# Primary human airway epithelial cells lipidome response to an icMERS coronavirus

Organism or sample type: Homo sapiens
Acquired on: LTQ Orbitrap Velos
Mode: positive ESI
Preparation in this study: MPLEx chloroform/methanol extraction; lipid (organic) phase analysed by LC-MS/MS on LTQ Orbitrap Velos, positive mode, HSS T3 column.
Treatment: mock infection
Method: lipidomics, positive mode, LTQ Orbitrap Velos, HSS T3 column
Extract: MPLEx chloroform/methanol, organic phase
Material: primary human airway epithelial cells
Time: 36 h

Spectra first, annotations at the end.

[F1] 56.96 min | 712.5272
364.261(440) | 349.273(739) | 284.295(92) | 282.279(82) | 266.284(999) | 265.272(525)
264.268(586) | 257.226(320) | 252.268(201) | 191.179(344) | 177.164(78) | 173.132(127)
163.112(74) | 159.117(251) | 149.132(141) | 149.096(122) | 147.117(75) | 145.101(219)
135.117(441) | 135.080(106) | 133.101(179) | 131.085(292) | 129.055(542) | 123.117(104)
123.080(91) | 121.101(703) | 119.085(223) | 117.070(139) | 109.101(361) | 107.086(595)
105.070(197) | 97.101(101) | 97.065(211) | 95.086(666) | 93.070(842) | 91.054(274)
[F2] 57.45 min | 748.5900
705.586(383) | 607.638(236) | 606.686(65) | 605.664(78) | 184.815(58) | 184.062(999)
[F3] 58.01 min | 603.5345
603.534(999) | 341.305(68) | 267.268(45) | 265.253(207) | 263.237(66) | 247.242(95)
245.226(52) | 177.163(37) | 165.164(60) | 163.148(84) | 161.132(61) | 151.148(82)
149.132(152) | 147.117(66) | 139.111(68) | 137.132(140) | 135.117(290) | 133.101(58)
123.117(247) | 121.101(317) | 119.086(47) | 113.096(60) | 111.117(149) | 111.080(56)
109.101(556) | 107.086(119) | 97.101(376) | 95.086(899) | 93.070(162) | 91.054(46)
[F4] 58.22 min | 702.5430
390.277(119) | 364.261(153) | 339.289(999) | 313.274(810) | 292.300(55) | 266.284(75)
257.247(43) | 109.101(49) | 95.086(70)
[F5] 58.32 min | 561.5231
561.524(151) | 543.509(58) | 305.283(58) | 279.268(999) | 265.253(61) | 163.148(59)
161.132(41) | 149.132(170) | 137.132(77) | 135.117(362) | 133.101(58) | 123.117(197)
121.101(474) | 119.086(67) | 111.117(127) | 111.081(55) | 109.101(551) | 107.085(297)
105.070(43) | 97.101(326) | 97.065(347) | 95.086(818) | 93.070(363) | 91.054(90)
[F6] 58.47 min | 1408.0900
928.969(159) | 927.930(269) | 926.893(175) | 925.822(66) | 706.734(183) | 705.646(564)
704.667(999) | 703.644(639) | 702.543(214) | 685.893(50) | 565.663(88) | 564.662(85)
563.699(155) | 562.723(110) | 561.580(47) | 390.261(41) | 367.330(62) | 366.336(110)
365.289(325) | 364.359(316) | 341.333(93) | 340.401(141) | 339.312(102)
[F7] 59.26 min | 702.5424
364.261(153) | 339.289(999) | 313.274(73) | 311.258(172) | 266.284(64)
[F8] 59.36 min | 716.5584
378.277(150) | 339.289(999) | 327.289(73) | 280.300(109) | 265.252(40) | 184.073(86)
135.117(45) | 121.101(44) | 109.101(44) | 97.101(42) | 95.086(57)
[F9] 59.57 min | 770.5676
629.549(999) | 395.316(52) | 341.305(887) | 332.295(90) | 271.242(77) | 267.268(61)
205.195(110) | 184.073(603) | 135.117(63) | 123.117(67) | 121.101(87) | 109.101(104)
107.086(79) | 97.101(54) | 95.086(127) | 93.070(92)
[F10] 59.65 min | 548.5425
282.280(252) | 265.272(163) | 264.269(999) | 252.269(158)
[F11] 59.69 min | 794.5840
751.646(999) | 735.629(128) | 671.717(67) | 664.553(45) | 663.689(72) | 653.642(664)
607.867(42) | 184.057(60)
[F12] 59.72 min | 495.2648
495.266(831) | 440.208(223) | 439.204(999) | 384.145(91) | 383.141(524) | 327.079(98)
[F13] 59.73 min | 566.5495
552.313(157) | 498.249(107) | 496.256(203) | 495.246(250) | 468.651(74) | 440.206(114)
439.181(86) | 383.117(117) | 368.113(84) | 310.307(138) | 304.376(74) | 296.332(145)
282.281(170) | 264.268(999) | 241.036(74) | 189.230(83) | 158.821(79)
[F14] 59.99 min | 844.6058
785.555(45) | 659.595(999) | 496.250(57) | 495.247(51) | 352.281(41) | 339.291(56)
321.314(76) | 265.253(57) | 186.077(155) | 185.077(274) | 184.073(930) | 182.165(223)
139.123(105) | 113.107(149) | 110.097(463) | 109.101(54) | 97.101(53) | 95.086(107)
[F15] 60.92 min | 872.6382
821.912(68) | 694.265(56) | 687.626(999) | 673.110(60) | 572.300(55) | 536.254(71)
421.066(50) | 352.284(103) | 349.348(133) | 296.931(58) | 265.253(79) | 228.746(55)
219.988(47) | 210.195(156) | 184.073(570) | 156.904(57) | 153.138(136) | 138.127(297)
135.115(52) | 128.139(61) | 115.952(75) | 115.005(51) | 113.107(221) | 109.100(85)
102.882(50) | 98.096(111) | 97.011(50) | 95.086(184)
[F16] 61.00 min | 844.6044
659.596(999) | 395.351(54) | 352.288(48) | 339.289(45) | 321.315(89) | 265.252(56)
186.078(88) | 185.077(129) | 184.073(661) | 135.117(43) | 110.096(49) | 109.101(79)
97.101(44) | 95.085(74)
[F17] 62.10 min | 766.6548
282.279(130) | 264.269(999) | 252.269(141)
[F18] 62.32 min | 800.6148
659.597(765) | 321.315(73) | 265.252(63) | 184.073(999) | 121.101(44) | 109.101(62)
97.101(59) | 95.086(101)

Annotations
F1 (712.5272): Ion formula C40H75NO7P+; adduct and structure open. Class: Glycerophospholipids.
Peaks:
  91.054 C7H7+
  93.070 C7H9+
  95.086 C7H11+
  97.065 C6H9O+
  97.101 C7H13+
  105.070 C8H9+
  107.086 C8H11+
  109.101 C8H13+
  117.070 C9H9+
  119.085 C9H11+
  121.101 C9H13+
  123.080 C8H11O+
  123.117 C9H15+
  129.055 C6H9O3+
  131.085 C10H11+
  133.101 C10H13+
  135.080 C9H11O+
  135.117 C10H15+
  145.101 C11H13+
  147.117 C11H15+
  149.096 C10H13O+
  149.132 C11H17+
  159.117 C12H15+
  163.112 C11H15O+
  173.132 C13H17+
  177.164 C13H21+
  191.179 C14H23+
  252.268 C17H34N+
  257.226 C19H29+
  264.268 C18H34N+
  266.284 C18H36N+
  282.279 C18H36NO+
  284.295 C18H38NO+
  349.273 C22H37O3+
F2 (748.5900): Not annotated.
F3 (603.5345): Likely formula C39H72O5 ([M+H-H2O]+, ion C39H71O4+). Class: Glycerolipids.
Peaks:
  91.054 C7H7+
  93.070 C7H9+
  95.086 C7H11+
  97.101 C7H13+
  107.086 C8H11+
  109.101 C8H13+
  111.080 C7H11O+
  111.117 C8H15+
  113.096 C7H13O+
  119.086 C9H11+
  121.101 C9H13+
  123.117 C9H15+
  133.101 C10H13+
  135.117 C10H15+
  137.132 C10H17+
  139.111 C9H15O+
  147.117 C11H15+
  149.132 C11H17+
  151.148 C11H19+
  161.132 C12H17+
  163.148 C12H19+
  165.164 C12H21+
  177.163 C13H21+
  245.226 C18H29+
  247.242 C18H31+
  263.237 C18H31O+
  265.253 C18H33O+
  267.268 C18H35O+
  341.305 C21H41O3+
  603.534 precursor
F4 (702.5430): Ion formula C39H77NO7P+; adduct and structure open. Class: Glycerophospholipids.
Peaks:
  95.086 C7H11+
  109.101 C8H13+
  257.247 C16H33O2+
  266.284 C18H36N+
  292.300 C20H38N+
  313.274 C19H37O3+
  339.289 C21H39O3+
  390.277 C20H41NO4P+
F5 (561.5231): Likely formula C37H68O3 ([M+H]+, ion C37H69O3+).
Peaks:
  91.054 C7H7+
  93.070 C7H9+
  95.086 C7H11+
  97.065 C6H9O+
  97.101 C7H13+
  105.070 C8H9+
  107.085 C8H11+
  109.101 C8H13+
  111.081 C7H11O+
  111.117 C8H15+
  119.086 C9H11+
  121.101 C9H13+
  123.117 C9H15+
  133.101 C10H13+
  135.117 C10H15+
  137.132 C10H17+
  149.132 C11H17+
  161.132 C12H17+
  163.148 C12H19+
  265.253 C18H33O+
  279.268 C19H35O+
  305.283 C21H37O+
  561.524 precursor
F6 (1408.0900): Not annotated.
F7 (702.5424): Likely formula C39H76NO7P ([M+H]+, ion C39H77NO7P+). Class: Glycerophospholipids.
Peaks:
  266.284 C18H36N+
  311.258 C19H35O3+
  313.274 C19H37O3+
  339.289 C21H39O3+
F8 (716.5584): Likely formula C40H78NO7P ([M+H]+, ion C40H79NO7P+). Class: Glycerophospholipids.
Peaks:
  95.086 C7H11+
  97.101 C7H13+
  109.101 C8H13+
  121.101 C9H13+
  135.117 C10H15+
  184.073 C5H15NO4P+
  265.252 C18H33O+
  280.300 C19H38N+
  327.289 C20H39O3+
  339.289 C21H39O3+
F9 (770.5676): Ion formula C43H81NO8P+; adduct and structure open. Class: Glycerophospholipids.
Peaks:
  93.070 C7H9+
  95.086 C7H11+
  97.101 C7H13+
  107.086 C8H11+
  109.101 C8H13+
  121.101 C9H13+
  123.117 C9H15+
  135.117 C10H15+
  184.073 C5H15NO4P+
  205.195 C15H25+
  267.268 C18H35O+
  271.242 C20H31+
  332.295 C22H38NO+
  341.305 C21H41O3+
  395.316 C24H43O4+
  629.549 C41H73O4+
F10 (548.5425): Lipid: Cer 18:1;O2/18:0 (C36H71NO3, [M+H-H2O]+).
Peaks:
  252.269 C17H34N+
  264.269 C18H34N+
  282.280 C18H36NO+
F11 (794.5840): No confident match or formula.
F12 (495.2648): Ion formula C30H40O4P+; adduct and structure open. Class: Organic phosphoric acids and derivatives.
Peaks:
  327.079 C18H16O4P+
  383.141 C22H24O4P+
  439.204 C26H32O4P+ (loss of C4H8)
  495.266 precursor
F13 (566.5495): Cer 18:1;O2/18:0, C36H71NO3, [M+H]+; ceramide by its class-specific fragments.
Peaks:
  264.268 C18H34N+
  296.332 C20H42N+
F14 (844.6058): [M+H]+ of PS 40:2, C46H86NO10P (rule-based lipid annotation). Sum composition; the individual chains are not resolved.
Peaks:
  95.086 C7H11+
  97.101 C7H13+
  109.101 C8H13+
  110.097 C7H12N+
  265.253 C18H33O+
  321.314 C22H41O+
  339.291 C21H39O3+
  659.595 C43H79O4+
F15 (872.6382): Fragments are those of a phosphatidylserine. Mass fits PS 42:2, C48H90NO10P, as [M+H]+. Sum composition; the individual chains are not resolved.
Peaks:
  95.086 C7H11+
  98.096 C6H12N+
  109.100 C8H13+
  138.127 C9H16N+
  265.253 C18H33O+
  349.348 C24H45O+
  352.284 C21H38NO3+
F16 (844.6044): PS 40:2, C46H86NO10P, [M+H]+; phosphatidylserine by its class-specific fragments.
Peaks:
  95.085 C7H11+
  97.101 C7H13+
  109.101 C8H13+
  110.096 C7H12N+
  135.117 C10H15+
  265.252 C18H33O+
  321.315 C22H41O+
  339.289 C21H39O3+
  395.351 C25H47O3+
  659.596 C43H79O4+
F17 (766.6548): Likely formula C46H89NO8 ([M+H-H2O]+, ion C46H88NO7+). Class: Sphingolipids.
Peaks:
  252.269 C17H34N+
  264.269 C18H34N+
  282.279 C18H36NO+
F18 (800.6148): Ion formula C45H87NO8P+; adduct and structure open. Class: Glycerophospholipids.
Peaks:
  95.086 C7H11+
  97.101 C7H13+
  109.101 C8H13+
  121.101 C9H13+
  184.073 C5H15NO4P+
  265.252 C18H33O+
  321.315 C22H41O+
  659.597 C43H79O4+
